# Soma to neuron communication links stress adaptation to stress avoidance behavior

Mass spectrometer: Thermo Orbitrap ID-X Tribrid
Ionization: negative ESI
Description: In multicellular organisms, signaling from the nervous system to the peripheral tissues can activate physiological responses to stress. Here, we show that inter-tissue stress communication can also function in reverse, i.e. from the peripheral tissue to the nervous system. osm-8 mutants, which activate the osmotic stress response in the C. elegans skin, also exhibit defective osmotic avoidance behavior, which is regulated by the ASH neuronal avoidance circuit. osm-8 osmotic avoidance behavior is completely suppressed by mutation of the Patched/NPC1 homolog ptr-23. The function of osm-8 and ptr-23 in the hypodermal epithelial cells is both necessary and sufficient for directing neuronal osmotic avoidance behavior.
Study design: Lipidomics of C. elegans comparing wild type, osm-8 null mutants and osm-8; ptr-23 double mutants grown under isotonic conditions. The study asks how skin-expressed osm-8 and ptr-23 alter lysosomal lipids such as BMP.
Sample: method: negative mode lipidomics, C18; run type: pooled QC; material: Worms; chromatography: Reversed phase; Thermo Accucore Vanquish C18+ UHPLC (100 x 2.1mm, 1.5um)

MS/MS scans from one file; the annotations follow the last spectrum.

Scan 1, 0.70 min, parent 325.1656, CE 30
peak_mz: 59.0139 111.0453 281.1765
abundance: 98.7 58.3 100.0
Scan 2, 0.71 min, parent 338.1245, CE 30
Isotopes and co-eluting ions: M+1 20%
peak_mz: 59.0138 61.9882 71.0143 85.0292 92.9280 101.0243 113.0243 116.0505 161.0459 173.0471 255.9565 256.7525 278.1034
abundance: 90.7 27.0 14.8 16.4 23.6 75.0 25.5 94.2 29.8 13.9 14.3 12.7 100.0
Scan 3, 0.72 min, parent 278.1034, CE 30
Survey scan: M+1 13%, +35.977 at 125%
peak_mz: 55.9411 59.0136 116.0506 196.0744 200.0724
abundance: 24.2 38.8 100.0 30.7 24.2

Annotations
1 (325.1656): The ion is C17H25O6-.
2 (338.1245): The ion is C16H20NO7-. (p = 0.96)
3 (278.1034): Best ion formula, uncertain: C14H16NO5-. (p = 0.85)
